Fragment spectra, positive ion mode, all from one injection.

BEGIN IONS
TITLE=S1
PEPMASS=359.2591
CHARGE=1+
119.0856 2
159.1168 3
171.1171 5 C13H15+ loss of C10H20O3
173.1331 5 C13H17+ loss of C10H18O3
185.1336 2
199.1488 3
213.1275 3
213.1652 4 C16H21+ loss of C7H14O3
231.1378 6 C15H19O2+ loss of C8H16O
239.1816 4
245.1559 3
259.1691 3
281.2265 4
323.2368 7 C23H31O+ loss of 2 H2O
341.2488 100 C23H33O2+ loss of H2O
342.2521 15
343.2588 2
359.2579 36 C23H35O3+ (precursor)
END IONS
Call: Ion formula C23H35O3+; adduct and structure open. Likely class: Steroids and steroid derivatives. Elutes at 6.1 min.

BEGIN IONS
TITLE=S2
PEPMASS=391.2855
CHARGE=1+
105.0691 3
133.1005 7 C10H13+
135.1178 4 C10H15+
145.1024 5 C11H13+
147.1175 6 C11H15+
159.1165 17 C12H15+
161.1320 7 C12H17+
173.1324 5 C13H17+
195.1375 4 C12H19O2+ loss of C12H20O2
199.1495 6 C15H19+ loss of C9H20O4
213.1655 4
337.2543 12 C24H33O+ loss of 3 H2O
338.2602 4
355.2634 81 C24H35O2+ loss of 2 H2O
356.2696 18
373.2739 100 C24H37O3+ loss of H2O
374.2796 19
391.2842 70 C24H39O4+ (precursor)
END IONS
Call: Ion formula C24H39O4+; adduct and structure open. Likely class: Steroids and steroid derivatives. Elutes at 6.2 min.

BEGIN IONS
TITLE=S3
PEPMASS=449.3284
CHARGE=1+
95.0825 12
128.0611 11
129.0696 10 C10H9+
133.0643 19 C9H9O+
171.1184 10
183.1169 15 C14H15+
198.1386 18
211.1488 27 C16H19+
251.1795 11
253.1585 11
253.1921 23
255.1734 12
271.2047 11 C19H27O+ loss of C8H18O4
377.2865 12 C27H37O+ loss of H8O4
395.2957 59 C27H39O2+ loss of 3 H2O
396.2991 17
413.3059 100 C27H41O3+ loss of 2 H2O
414.3081 32
END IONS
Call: Ion formula C27H45O5+; adduct and structure open. Elutes at 6.4 min.

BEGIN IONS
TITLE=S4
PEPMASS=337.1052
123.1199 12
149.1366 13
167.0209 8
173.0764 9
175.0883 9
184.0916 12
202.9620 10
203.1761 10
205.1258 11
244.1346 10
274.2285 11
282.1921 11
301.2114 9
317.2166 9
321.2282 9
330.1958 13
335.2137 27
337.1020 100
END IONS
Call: Not annotated. Elutes at 7.4 min.

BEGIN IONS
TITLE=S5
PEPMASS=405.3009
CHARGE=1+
107.0870 5
133.0988 5
145.1023 7 C11H13+
147.1180 8 C11H15+
159.1205 6
173.1354 10
185.1336 6 C14H17+
193.1284 5
209.1323 8 C16H17+ loss of C9H24O4
227.1380 6
227.1830 7
261.1837 5
319.2425 9 C24H31+ loss of CH10O4
337.2546 12 C24H33O+ loss of CH8O3
369.2812 100 C25H37O2+ loss of 2 H2O
370.2840 26
371.2888 10
387.2899 50 C25H39O3+ loss of H2O
END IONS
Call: Ion formula C25H41O4+; adduct and structure open. Likely class: Steroids and steroid derivatives. Elutes at 7.5 min.
Structure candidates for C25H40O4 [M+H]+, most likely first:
COC(=O)CCC(C)C1CCC2C3C(=O)CC4CC(O)CCC4(C)C3CCC12C, p=5%
7b-Hydroxy-3-oxo-5b-cholan-24-oate, COC(=O)CCC(C)C1CCC2C3C(O)CC4CC(=O)CCC4(C)C3CCC12C, p=4%
COC1CCC2(C)C(CCC3C2CC(=O)C2(C)C(C(C)CCC(=O)O)CCC32)C1, p=4%
none of these, p=87%

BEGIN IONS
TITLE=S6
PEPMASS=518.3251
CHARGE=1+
86.0966 2 C5H12N+
104.1073 16 C5H14NO+
105.1080 2
124.9994 6 C2H6O4P+
131.0860 3 C10H11+
133.1037 2
184.0739 55 C5H15NO4P+
185.0767 4
202.0201 2
206.9775 3
220.9700 2
249.0676 2
260.1161 2
367.3389 2
387.3552 2
502.8513 2
507.5000 3
518.3238 100 C26H49NO7P+ (precursor)
END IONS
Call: [M+H]+ of LPC 18:3, C26H48NO7P (rule-based lipid annotation). Elutes at 7.7 min.

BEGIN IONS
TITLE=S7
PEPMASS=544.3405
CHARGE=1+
86.0966 3
124.9998 4
184.0738 100 C5H15NO4P+
185.0753 6
542.3237 2
544.3395 47 C28H51NO7P+ (precursor)
END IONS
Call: C28H51NO7P+; most likely C28H50NO7P as [M+H]+. No structure assigned. Likely class: Glycerophospholipids. Elutes at 7.9 min.

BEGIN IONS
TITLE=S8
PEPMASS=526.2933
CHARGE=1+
134.1033 4
155.0040 5
173.0183 5
173.1344 6
278.3257 4
311.2384 7 C22H31O+
344.0719 3
354.2752 6
354.3091 3
385.2770 37
386.2805 17
465.2378 4
467.0622 4
492.3310 4
508.2835 21 C27H43NO6P+ loss of H2O
511.3607 4
524.2692 5
526.2922 100 C27H45NO7P+ (precursor)
END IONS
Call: Lipid: LPE 22:6 (C27H44NO7P, [M+H]+). The chain is known only by its carbons and double bonds. Elutes at 8.0 min.

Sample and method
Species: Mus musculus
Mass spectrometer: Bruker impact HD (Q-TOF)
Preparation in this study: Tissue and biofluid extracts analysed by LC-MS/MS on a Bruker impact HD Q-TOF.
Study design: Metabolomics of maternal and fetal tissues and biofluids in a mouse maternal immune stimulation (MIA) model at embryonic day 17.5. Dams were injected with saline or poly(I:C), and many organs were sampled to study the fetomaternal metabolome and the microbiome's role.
Treatment: saline (vehicle control)
Material: maternal liver
Time: embryonic day 17.5
Study: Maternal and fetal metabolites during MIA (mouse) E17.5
Keywords: Microbiome, pregnancy, fetomaternal
